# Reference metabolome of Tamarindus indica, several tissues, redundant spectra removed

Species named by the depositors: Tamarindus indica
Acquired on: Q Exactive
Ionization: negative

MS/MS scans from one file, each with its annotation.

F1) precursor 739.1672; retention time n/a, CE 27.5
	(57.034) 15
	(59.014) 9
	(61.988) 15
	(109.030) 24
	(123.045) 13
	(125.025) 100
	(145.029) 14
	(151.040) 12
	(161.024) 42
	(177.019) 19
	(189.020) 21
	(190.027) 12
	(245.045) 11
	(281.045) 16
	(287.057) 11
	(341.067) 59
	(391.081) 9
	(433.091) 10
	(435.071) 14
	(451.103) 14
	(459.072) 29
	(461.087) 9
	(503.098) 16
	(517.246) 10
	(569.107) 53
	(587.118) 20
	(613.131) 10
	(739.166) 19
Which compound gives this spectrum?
Ion formula C39H31O15-; adduct and structure open. Likely class: Flavonoids. Confidence 0.98.
Annotated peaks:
  739.166: precursor
  503.098: C27H19O10-
  461.087: C25H17O9-
  459.072: C25H15O9-
  341.067: C18H13O7-
  287.057: C15H11O6-
  281.045: C16H9O5-
  245.045: C13H9O5-
  190.027: C10H6O4-•
  177.019: C9H5O4-
  161.024: C9H5O3-
  151.040: C8H7O3-
  145.029: C9H5O2-
  125.025: C6H5O3-
  123.045: C7H7O2-
  109.030: C6H5O2-
  59.014: C2H3O2-
  57.034: C3H5O-

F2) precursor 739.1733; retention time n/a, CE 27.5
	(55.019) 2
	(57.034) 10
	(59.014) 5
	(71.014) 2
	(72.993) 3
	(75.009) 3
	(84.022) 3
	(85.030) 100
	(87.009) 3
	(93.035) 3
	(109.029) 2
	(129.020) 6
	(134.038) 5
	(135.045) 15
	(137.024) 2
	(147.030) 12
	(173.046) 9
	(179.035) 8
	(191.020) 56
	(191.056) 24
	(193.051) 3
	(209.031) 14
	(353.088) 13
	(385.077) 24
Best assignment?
Ion formula probably C32H35O20-. Confidence 0.81.
Annotated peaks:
  385.077: C16H17O11-
  353.088: C16H17O9-
  209.031: C6H9O8-
  191.056: C7H11O6-
  191.020: C6H7O7-
  179.035: C9H7O4-
  173.046: C7H9O5-
  147.030: C5H7O5-
  135.045: C8H7O2-
  129.020: C5H5O4-
  85.030: C4H5O2-
  59.014: C2H3O2-
  57.034: C3H5O-

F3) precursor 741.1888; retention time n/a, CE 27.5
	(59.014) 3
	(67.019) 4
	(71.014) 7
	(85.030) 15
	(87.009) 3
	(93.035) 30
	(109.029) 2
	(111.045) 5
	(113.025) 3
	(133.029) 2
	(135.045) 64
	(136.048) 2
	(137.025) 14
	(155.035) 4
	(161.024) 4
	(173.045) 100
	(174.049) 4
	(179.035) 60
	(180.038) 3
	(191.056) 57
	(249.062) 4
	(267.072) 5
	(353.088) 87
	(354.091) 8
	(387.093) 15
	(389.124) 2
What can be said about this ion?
Level 4: C32H38O20 | [M-H]-.
Annotated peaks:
  387.093: C16H19O11-
  353.088: C16H17O9-
  267.072: C9H15O9-
  191.056: C7H11O6-
  179.035: C9H7O4-
  173.045: C7H9O5-
  137.025: C7H5O3-
  135.045: C8H7O2-
  111.045: C6H7O2-
  93.035: C6H5O-
  85.030: C4H5O2-
  71.014: C3H3O2-
  67.019: C4H3O-

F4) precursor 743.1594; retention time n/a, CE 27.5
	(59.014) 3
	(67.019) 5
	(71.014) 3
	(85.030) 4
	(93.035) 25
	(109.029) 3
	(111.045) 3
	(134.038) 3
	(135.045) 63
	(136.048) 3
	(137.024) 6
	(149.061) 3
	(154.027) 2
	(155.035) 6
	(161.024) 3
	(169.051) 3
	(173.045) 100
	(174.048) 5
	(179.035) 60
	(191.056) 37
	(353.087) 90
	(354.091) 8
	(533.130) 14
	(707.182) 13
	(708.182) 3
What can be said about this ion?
Ion formula C32H36ClO18-; adduct and structure open. Confidence 0.90.
Annotated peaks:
  353.087: C16H17O9-
  191.056: C7H11O6-
  179.035: C9H7O4-
  173.045: C7H9O5-
  155.035: C7H7O4-
  137.024: C7H5O3-
  135.045: C8H7O2-
  93.035: C6H5O-
  85.030: C4H5O2-
  67.019: C4H3O-

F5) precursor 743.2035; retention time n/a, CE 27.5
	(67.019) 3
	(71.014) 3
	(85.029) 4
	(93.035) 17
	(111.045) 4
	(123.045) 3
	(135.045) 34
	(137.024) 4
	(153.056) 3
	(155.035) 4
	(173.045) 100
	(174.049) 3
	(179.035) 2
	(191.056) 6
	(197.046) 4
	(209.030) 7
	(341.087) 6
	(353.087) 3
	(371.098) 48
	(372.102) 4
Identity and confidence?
Ion formula probably C32H39O20-. Confidence 0.77.
Annotated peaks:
  371.098: C16H19O10-
  341.087: C15H17O9-
  209.030: C6H9O8-
  191.056: C7H11O6-
  173.045: C7H9O5-
  137.024: C7H5O3-
  135.045: C8H7O2-
  93.035: C6H5O-
  85.029: C4H5O2-

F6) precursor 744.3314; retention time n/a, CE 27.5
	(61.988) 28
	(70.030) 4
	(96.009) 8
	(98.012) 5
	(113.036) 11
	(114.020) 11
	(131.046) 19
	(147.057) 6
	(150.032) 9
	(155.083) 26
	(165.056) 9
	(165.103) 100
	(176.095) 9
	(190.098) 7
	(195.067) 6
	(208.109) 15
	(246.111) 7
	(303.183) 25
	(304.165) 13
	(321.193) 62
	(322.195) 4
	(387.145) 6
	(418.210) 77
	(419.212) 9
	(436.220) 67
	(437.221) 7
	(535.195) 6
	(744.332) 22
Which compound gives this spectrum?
Formula only (level 4): ion C39H44F2N7O6-; adduct uncertain.
Annotated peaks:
  744.332: precursor
  321.193: C16H25N4O3-
  303.183: C16H23N4O2-
  208.109: C10H14N3O2-
  195.067: C10H11O4-
  190.098: C10H12N3O-
  165.103: C9H13N2O-
  165.056: C9H9O3-
  155.083: C7H11N2O2-
  150.032: C3H5FN3O3-
  147.057: C8H7N2O-
  131.046: C4H7N2O3-
  114.020: C4H4NO3-
  113.036: C4H5N2O2-
  96.009: C4H2NO2-
  70.030: C3H4NO-

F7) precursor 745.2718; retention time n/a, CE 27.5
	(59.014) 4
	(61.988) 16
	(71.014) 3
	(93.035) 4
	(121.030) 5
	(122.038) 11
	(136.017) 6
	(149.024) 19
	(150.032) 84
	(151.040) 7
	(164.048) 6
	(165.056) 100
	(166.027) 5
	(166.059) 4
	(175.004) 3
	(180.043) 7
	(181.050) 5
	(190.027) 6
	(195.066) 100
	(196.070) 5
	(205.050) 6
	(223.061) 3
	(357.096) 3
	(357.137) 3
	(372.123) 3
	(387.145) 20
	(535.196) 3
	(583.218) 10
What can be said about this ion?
Ion formula C37H45O16-; adduct and structure open. Likely class: Lignan glycosides. Confidence 1.00.
Annotated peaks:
  583.218: C31H35O11-
  387.145: C21H23O7-
  205.050: C11H9O4-
  195.066: C10H11O4-
  181.050: C9H9O4-
  165.056: C9H9O3-
  151.040: C8H7O3-
  150.032: C8H6O3-•
  149.024: C8H5O3-
  122.038: C7H6O2-•
  121.030: C7H5O2-
  93.035: C6H5O-
  59.014: C2H3O2-

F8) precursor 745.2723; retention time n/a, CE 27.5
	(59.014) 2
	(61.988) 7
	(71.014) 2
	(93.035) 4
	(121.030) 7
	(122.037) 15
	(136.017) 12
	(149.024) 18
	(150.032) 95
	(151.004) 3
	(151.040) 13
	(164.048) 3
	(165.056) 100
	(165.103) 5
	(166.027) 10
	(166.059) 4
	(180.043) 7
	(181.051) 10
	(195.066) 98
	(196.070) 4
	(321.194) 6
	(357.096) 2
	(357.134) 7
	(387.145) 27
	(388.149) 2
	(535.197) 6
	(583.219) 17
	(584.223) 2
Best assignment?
C37H45O16-; most likely C37H46O16 as [M-H]-. No structure assigned. Likely class: Lignan glycosides. Confidence 0.99.
Annotated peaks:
  583.219: C31H35O11-
  535.197: C30H31O9-
  387.145: C21H23O7-
  357.134: C20H21O6-
  195.066: C10H11O4-
  181.051: C9H9O4-
  165.056: C9H9O3-
  151.040: C8H7O3-
  150.032: C8H6O3-•
  149.024: C8H5O3-
  136.017: C7H4O3-•
  122.037: C7H6O2-•
  121.030: C7H5O2-

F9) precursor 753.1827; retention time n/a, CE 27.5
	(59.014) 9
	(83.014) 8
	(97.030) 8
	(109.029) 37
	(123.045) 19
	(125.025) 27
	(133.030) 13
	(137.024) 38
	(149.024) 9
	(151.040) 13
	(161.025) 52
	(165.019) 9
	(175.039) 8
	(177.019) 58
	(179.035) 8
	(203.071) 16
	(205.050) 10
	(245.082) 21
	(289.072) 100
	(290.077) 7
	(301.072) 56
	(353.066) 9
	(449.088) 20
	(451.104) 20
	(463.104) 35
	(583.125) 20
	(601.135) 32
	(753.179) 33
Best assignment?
Ion formula C40H33O15-; adduct and structure open. Likely class: Flavonoids. Confidence 0.98.
Annotated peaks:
  753.179: precursor
  601.135: C32H25O12-
  583.125: C32H23O11-
  463.104: C25H19O9-
  451.104: C24H19O9-
  449.088: C24H17O9-
  301.072: C16H13O6-
  289.072: C15H13O6-
  245.082: C14H13O4-
  205.050: C11H9O4-
  203.071: C12H11O3-
  179.035: C9H7O4-
  177.019: C9H5O4-
  175.039: C10H7O3-
  165.019: C8H5O4-
  161.025: C9H5O3-
  151.040: C8H7O3-
  149.024: C8H5O3-
  137.024: C7H5O3-
  133.030: C8H5O2-
  125.025: C6H5O3-
  123.045: C7H7O2-
  109.029: C6H5O2-
  97.030: C5H5O2-
  83.014: C4H3O2-
  59.014: C2H3O2-

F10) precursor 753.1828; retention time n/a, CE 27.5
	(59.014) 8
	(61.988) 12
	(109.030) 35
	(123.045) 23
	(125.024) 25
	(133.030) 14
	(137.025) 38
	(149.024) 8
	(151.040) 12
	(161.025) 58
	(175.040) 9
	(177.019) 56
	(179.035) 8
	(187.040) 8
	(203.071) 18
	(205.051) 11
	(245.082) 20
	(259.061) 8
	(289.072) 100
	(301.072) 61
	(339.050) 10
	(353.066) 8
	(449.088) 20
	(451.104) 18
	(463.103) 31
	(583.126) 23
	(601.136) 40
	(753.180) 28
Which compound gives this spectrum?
Ion formula C40H33O15-; adduct and structure open. Likely class: Flavonoids. Confidence 0.98.
Annotated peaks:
  753.180: precursor
  601.136: C32H25O12-
  583.126: C32H23O11-
  463.103: C25H19O9-
  451.104: C24H19O9-
  449.088: C24H17O9-
  353.066: C19H13O7-
  301.072: C16H13O6-
  289.072: C15H13O6-
  259.061: C14H11O5-
  245.082: C14H13O4-
  205.051: C11H9O4-
  203.071: C12H11O3-
  187.040: C11H7O3-
  179.035: C9H7O4-
  177.019: C9H5O4-
  175.040: C10H7O3-
  161.025: C9H5O3-
  151.040: C8H7O3-
  149.024: C8H5O3-
  137.025: C7H5O3-
  133.030: C8H5O2-
  125.024: C6H5O3-
  123.045: C7H7O2-
  109.030: C6H5O2-
  59.014: C2H3O2-

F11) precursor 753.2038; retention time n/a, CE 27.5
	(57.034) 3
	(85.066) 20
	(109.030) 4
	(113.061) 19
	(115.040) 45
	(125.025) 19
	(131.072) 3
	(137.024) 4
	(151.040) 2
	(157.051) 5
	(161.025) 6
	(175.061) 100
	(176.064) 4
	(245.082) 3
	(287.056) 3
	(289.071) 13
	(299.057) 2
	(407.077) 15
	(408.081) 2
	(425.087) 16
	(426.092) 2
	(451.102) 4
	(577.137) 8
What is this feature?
Ion formula probably C37H37O17-. Confidence 0.84.
Annotated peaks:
  577.137: C30H25O12-
  425.087: C22H17O9-
  407.077: C22H15O8-
  289.071: C15H13O6-
  175.061: C7H11O5-
  161.025: C9H5O3-
  157.051: C7H9O4-
  137.024: C7H5O3-
  125.025: C6H5O3-
  115.040: C5H7O3-
  113.061: C6H9O2-
  109.030: C6H5O2-
  85.066: C5H9O-

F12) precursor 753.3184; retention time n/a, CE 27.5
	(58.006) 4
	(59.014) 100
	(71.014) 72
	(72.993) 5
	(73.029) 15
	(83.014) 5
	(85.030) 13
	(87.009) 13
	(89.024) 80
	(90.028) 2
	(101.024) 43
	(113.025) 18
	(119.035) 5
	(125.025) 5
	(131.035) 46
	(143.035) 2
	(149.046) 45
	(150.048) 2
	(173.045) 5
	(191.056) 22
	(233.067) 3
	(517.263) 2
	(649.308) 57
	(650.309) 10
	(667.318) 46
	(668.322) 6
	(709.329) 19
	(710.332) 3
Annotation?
C33H53O19-; most likely C33H54O19 as [M-H]-. No structure assigned. Confidence 0.82.
Annotated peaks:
  709.329: C32H53O17- (CO2 lost)
  667.318: C30H51O16- (C3H2O3 lost)
  649.308: C30H49O15-
  191.056: C7H11O6-
  173.045: C7H9O5-
  149.046: C5H9O5-
  131.035: C5H7O4-
  125.025: C6H5O3-
  119.035: C4H7O4-
  113.025: C5H5O3-
  101.024: C4H5O3-
  89.024: C3H5O3-
  87.009: C3H3O3-
  85.030: C4H5O2-
  83.014: C4H3O2-
  73.029: C3H5O2-
  72.993: C2HO3-
  71.014: C3H3O2-
  59.014: C2H3O2-
